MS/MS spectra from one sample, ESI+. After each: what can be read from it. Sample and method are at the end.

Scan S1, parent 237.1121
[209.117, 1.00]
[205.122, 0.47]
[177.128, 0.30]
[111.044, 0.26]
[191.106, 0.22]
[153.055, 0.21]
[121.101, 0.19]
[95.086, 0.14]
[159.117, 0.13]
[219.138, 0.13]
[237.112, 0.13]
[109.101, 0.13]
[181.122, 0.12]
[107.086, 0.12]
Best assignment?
Ion formula C13H17O4+; adduct and structure open. (p = 0.99). Retention time: 9.1 min.

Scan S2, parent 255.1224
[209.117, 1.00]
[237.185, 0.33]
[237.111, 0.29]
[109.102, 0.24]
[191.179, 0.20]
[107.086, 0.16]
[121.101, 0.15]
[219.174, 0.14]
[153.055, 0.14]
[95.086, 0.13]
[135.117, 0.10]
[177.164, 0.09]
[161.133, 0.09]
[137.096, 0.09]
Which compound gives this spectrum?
Ion C13H19O5+, likely [M+H]+ of C13H18O5; structure open. (p = 0.98). Retention time: 9.2 min.

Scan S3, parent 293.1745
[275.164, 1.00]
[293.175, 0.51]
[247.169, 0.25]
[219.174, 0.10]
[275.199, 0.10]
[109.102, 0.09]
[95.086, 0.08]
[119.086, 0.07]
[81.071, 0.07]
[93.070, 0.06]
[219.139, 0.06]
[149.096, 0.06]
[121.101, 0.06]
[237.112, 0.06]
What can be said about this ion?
Ion C17H25O4+, likely [M+H]+ of C17H24O4; structure open. (p = 0.79). Retention time: 9.2 min.

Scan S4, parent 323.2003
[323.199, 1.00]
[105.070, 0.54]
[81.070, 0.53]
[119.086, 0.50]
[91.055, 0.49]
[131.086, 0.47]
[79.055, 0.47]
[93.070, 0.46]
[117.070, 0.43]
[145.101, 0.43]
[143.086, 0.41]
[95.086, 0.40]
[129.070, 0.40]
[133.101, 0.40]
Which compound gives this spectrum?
Ion formula C22H27O2+; adduct and structure open. (p = 0.99). Retention time: 9.3 min.

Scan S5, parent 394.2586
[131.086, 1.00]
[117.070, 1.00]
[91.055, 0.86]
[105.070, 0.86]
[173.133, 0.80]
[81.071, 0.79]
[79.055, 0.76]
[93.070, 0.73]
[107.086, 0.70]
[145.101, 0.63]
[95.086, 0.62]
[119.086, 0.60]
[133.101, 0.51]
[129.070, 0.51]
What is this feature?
Ion C22H36NO5+, likely [M+NH4]+ of C22H32O5; structure open. (p = 0.96). Retention time: 9.3 min.

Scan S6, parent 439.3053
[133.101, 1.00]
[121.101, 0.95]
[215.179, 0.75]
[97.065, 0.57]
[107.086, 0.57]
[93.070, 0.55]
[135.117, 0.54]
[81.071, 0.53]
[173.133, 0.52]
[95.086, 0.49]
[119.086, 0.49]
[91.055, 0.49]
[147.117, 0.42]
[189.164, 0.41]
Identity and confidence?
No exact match. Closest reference: Gymnemagenin, CC1(C)CC2C3=CCC4C5(C)CCC(O)C(C)(CO)C5CCC4(C)C3(C)CC(O)C2(CO)C(O)C1O ([M+H]+ 507.3680), shifted by -68.0626 (-C5H8). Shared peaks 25, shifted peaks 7. Likely C25H42O6, observed as [M+H]+. The scaffold is a hypothesis. Retention time: 9.4 min.

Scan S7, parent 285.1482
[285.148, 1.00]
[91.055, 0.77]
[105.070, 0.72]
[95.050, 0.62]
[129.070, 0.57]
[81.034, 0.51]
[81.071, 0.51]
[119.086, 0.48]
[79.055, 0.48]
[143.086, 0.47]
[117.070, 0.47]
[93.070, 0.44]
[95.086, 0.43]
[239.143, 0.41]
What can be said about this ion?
Ion formula C18H21O3+; adduct and structure open. (p = 1.00). Retention time: 9.4 min.

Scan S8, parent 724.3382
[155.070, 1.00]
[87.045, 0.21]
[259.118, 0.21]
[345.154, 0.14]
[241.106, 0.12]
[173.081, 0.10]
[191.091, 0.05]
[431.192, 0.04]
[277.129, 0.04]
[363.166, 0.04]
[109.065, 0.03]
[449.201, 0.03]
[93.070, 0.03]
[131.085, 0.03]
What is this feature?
Ion C32H54NO17+, likely [M+NH4]+ of C32H50O17; structure open. Likely class: Carboxylic acids and derivatives. (p = 0.97). Retention time: 9.5 min.
Possible structures for C32H50O17 [M+NH4]+ (probability): CC(O)CC(=O)OC(C)CC(=O)OC(C)CC(=O)OC(C)CC(=O)OC(C)CC(=O)OC(C)CC(=O)OC(C)CC(=O)OC(C)CC(=O)O (in silico) (0.24); something else (0.76)

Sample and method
Source given for the study: environmental samples
Mass spectrometer: Q Exactive
Material: seawater dissolved organic matter
Method: DDA acquisition, positive mode
Dataset: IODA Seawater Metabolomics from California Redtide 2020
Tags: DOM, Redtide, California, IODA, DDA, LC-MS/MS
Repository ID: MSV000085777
